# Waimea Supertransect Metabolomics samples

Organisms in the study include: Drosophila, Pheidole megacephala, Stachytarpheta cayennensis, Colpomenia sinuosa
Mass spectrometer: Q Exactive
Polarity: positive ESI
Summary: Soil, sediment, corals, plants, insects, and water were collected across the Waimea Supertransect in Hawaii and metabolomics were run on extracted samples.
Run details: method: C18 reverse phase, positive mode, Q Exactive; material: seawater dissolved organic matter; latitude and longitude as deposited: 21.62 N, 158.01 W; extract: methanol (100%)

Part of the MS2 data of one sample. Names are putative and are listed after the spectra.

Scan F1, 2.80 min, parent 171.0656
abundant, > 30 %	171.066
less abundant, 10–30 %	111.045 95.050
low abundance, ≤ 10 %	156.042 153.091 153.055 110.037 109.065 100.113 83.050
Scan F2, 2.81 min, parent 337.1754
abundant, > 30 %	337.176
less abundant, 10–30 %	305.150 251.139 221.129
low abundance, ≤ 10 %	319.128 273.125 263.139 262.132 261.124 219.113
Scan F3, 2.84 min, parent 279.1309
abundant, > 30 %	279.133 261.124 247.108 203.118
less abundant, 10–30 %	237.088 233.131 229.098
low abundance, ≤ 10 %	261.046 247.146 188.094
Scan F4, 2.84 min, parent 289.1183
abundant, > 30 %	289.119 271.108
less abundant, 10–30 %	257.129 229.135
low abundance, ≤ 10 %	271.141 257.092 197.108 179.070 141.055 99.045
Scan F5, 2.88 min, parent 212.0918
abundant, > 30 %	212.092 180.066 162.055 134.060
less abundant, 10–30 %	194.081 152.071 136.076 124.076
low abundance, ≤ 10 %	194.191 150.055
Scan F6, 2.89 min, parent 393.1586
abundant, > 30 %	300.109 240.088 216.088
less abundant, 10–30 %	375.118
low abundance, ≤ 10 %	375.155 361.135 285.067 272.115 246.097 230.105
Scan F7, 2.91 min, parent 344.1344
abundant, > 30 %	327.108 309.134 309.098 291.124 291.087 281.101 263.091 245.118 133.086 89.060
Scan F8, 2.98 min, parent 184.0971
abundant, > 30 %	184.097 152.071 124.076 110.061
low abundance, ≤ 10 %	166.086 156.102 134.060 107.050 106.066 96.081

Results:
F1 (171.0656): The ion is C8H11O4+.
Peak assignments: m/z 83.050 C5H7O+ (C3H4O3 lost) | m/z 95.050 C6H7O+ (C2H4O3 lost) | m/z 109.065 C7H9O+ (CH2O3 lost) | m/z 110.037 C6H6O2+• | m/z 111.045 C6H7O2+ (C2H4O2 lost) | m/z 153.055 C8H9O3+ (H2O lost) | m/z 156.042 C7H8O4+• | m/z 171.066 C8H11O4+ (precursor)
F2 (337.1754): The ion is C17H25N2O5+.
Peak assignments: m/z 219.113 C12H15N2O2+ | m/z 221.129 C12H17N2O2+ | m/z 251.139 C13H19N2O3+ (C4H6O2 lost) | m/z 261.124 C14H17N2O3+ (C3H8O2 lost) | m/z 262.132 C14H18N2O3+• | m/z 263.139 C14H19N2O3+ (C3H6O2 lost) | m/z 273.125 C15H17N2O3+ (C2H8O2 lost) | m/z 305.150 C16H21N2O4+ (CH4O lost) | m/z 337.176 C17H25N2O5+ (precursor)
F3 (279.1309): Unknown.
F4 (289.1183): The ion is C15H17N2O4+.
Peak assignments: m/z 197.108 C13H13N2+ (C2H4O4 lost) | m/z 271.108 C15H15N2O3+ (H2O lost) | m/z 289.119 C15H17N2O4+ (precursor)
F5 (212.0918): The ion is C10H14NO4+. (p = 1.00).
Peak assignments: m/z 124.076 C7H10NO+ (C3H4O3 lost) | m/z 134.060 C8H8NO+ (C2H6O3 lost) | m/z 136.076 C8H10NO+ (C2H4O3 lost) | m/z 150.055 C8H8NO2+ (C2H6O2 lost) | m/z 152.071 C8H10NO2+ (C2H4O2 lost) | m/z 162.055 C9H8NO2+ (CH6O2 lost) | m/z 180.066 C9H10NO3+ (CH4O lost) | m/z 194.081 C10H12NO3+ (H2O lost) | m/z 212.092 C10H14NO4+ (precursor)
F6 (393.1586): Unassigned.
F7 (344.1344): Likely formula C15H18O8 ([M+NH4]+, ion C15H22NO8+). (p = 0.96).
Peak assignments: m/z 89.060 C4H9O2+ | m/z 133.086 C6H13O3+ | m/z 263.091 C14H15O5+ (CH7NO3 lost) | m/z 281.101 C14H17O6+ (CH5NO2 lost) | m/z 291.087 C15H15O6+ (2 H2O + NH3 lost) | m/z 309.098 C15H17O7+ (H2O + NH3 lost) | m/z 327.108 C15H19O8+ (NH3 lost)
F8 (184.0971): Likely formula C9H13NO3 ([M+H]+, ion C9H14NO3+).
Peak assignments: m/z 96.081 C6H10N+ (C3H4O3 lost) | m/z 106.066 C7H8N+ (C2H6O3 lost) | m/z 110.061 C6H8NO+ (C3H6O2 lost) | m/z 124.076 C7H10NO+ (C2H4O2 lost) | m/z 134.060 C8H8NO+ (CH6O2 lost) | m/z 152.071 C8H10NO2+ (CH4O lost) | m/z 156.102 C8H14NO2+ (CO lost) | m/z 166.086 C9H12NO2+ (H2O lost) | m/z 184.097 C9H14NO3+ (precursor)
